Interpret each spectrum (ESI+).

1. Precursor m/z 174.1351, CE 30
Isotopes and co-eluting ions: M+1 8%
60.0559 (404)  70.0652 (939) [C4H8N+]  97.0764 (96) [C5H9N2+ (loss of CH7N3O)]  98.0603 (132)  112.0869 (193) [C5H10N3+ (loss of CH6N2O)]  114.1026 (152) [C5H12N3+ (loss of CH4N2O)]  115.0866 (451) [C5H11N2O+ (loss of CH5N3)]  140.0819 (91)
157.1086 (543) [C6H13N4O+ (loss of NH3)]  174.1351 (1000) [C6H16N5O+ (precursor)]
Result: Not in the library, but it fragments like Arginine (N=C(N)NCCCC(N)C(=O)O) offset by -0.9840 = +HN -O. Ion C6H16N5O+, neutral C6H15N5O. Reads as O replaced by NH (such as acid to amide). Treat the relationship as a lead only. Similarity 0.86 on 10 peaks. Observed at 9.4 min.

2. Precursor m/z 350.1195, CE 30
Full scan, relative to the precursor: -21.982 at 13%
84.0450 (329) [C4H6NO+]  102.0551 (410) [C4H8NO2+]  130.0501 (523) [C5H8NO3+]  148.0605 (1000) [C5H10NO4+]  157.0612 (309) [C6H9N2O3+]  175.0715 (334) [C6H11N2O4+]  203.0663 (490) [C7H11N2O5+]  217.0815 (405) [C8H13N2O5+]
259.0928 (521) [C10H15N2O6+ (loss of C2H5NO3)]  332.1076 (541)
Result: Ion C12H20N3O9+, likely [M+H]+ of C12H19N3O9; structure open. (p = 1.00). Observed at 9.4 min.
Chance of each structure for C12H19N3O9 [M+H]+: NC(CC(=O)NC(CO)C(=O)NC(CCC(=O)O)C(=O)O)C(=O)O (in silico) 0.12; Asp-Ser-Glu, NC(CC(=O)O)C(=O)NC(CO)C(=O)NC(CCC(=O)O)C(=O)O 0.04; other 0.84

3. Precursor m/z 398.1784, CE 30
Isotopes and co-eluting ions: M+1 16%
110.0713 (1000) [C5H8N3+]  133.0607 (69) [C4H9N2O3+]  150.0663 (42) [C7H8N3O+]  167.0931 (107) [C7H11N4O+]  195.0878 (484) [C8H11N4O2+]  248.1147 (130) [C11H14N5O2+]  261.1208 (59)  266.1248 (128) [C11H16N5O3+]
380.1671 (84) [C15H22N7O5+ (loss of H2O)]  398.1787 (847) [C15H24N7O6+ (precursor)]
Result: Ion C15H24N7O6+, likely [M+H]+ of C15H23N7O6; structure open. (p = 1.00). Observed at 9.4 min.
Chance of each structure for C15H23N7O6 [M+H]+: CC(NC(=O)CNC(=O)C(N)Cc1cnc[nH]1)C(=O)NCC(=O)NCC(=O)O (in silico) 0.17; other 0.83

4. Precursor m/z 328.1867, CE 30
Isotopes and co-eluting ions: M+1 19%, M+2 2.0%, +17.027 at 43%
84.0813 (928) [C5H10N+]  85.0653 (14)  109.0762 (14)  130.0864 (508) [C6H12NO2+]  163.0865 (32)  181.0967 (25)  199.1080 (176) [C9H15N2O3+]  283.1649 (38) [C14H23N2O4+ (loss of CH3NO)]
310.1269 (25)  328.1868 (1000) [C15H26N3O5+ (precursor)]
Result: Best ion formula, uncertain: C15H26N3O5+. (p = 0.76). Observed at 9.4 min.

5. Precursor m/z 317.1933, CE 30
60.0560 (48)  70.0652 (83) [C4H8N+]  115.0867 (107) [C5H11N2O+]  116.0707 (55) [C5H10NO2+]  143.0817 (47) [C6H11N2O2+]  158.0927 (86) [C6H12N3O2+]  175.1192 (223) [C6H15N4O2+]  229.1298 (55) [C9H17N4O3+ (loss of C3H8N2O)]
237.0544 (73)  317.1926 (1000) [C12H25N6O4+ (precursor)]
Result: Ion C12H25N6O4+, likely [M+H]+ of C12H24N6O4; structure open. (p = 0.94). Observed at 9.4 min.
Chance of each structure for C12H24N6O4 [M+H]+: alanylalanylarginine, CC(N)C(=O)NC(C)C(=O)NC(CCCN=C(N)N)C(=O)O 0.29; CNCC(=O)NC(C)C(=O)NC(CCCN=C(N)N)C(=O)O 0.04; other 0.67

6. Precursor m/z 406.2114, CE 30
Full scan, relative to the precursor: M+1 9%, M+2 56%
56.0498 (155) [C3H6N+]  84.0813 (152) [C5H10N+]  87.0557 (164) [C3H7N2O+]  104.0530 (478) [C4H10NS+]  129.1023 (177) [C6H13N2O+]  147.1132 (176) [C6H15N2O2+]  149.0745 (184) [C5H13N2OS+]  258.1450 (135) [C11H20N3O4+]
260.1093 (259) [C13H16N4S+•]  406.2121 (1000) [C16H32N5O5S+ (precursor)]
Result: Ion C16H32N5O5S+, likely [M+H]+ of C16H31N5O5S; structure open. Class: Polypeptides. (p = 0.99). Observed at 9.4 min.
Chance of each structure for C16H31N5O5S [M+H]+: Met-Gln-Lys, CSCCC(N)C(=O)NC(CCC(N)=O)C(=O)NC(CCCCN)C(=O)O 0.47; other 0.53

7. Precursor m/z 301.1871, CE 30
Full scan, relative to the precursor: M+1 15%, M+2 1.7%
70.0652 (302) [C4H8N+]  84.0812 (113) [C5H10N+]  127.0866 (376) [C6H11N2O+]  129.1023 (70) [C6H13N2O+]  130.0864 (53) [C6H12NO2+]  147.1129 (106) [C6H15N2O2+]  155.0816 (156) [C7H11N2O2+]  226.1553 (28) [C11H20N3O2+ (loss of C2H5NO2)]
244.1656 (89) [C11H22N3O3+ (loss of C2H3NO)]  301.1870 (1000) [C13H25N4O4+ (precursor)]
Result: Ion formula C13H25N4O4+; adduct and structure open. Class: Polypeptides. (p = 1.00). Observed at 9.5 min.

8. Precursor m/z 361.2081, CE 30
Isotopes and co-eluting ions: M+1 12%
72.0809 (55) [C4H10N+]  84.0813 (318) [C5H10N+]  129.1023 (84) [C6H13N2O+]  130.0865 (110) [C6H12NO2+]  159.0765 (68) [C6H11N2O3+]  175.1198 (38) [C6H15N4O2+]  175.1443 (274) [C8H19N2O2+]  246.1814 (628) [C11H24N3O3+]
344.1831 (43)  361.2100 (1000) [C15H29N4O6+ (precursor)]
Result: Ion C15H29N4O6+, likely [M+H]+ of C15H28N4O6; structure open. (p = 0.99). Observed at 9.5 min.

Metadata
Mass spectrometer: Thermo Q Exactive HF hybrid Orbitrap
Study design: Mice of the genetically resistant CBA/J strain were switched for two days to a free L-amino acid diet, a casein diet or vivarium chow, without infection. Small intestinal content metabolomics asks how dietary amino acids change the gut metabolome that supports Salmonella Typhimurium colonization.
This injection: run type: pooled QC; material: Feces; chromatography: HILIC; XBridge BEH Amide (100 x 2.1mm,2.5um)
Project: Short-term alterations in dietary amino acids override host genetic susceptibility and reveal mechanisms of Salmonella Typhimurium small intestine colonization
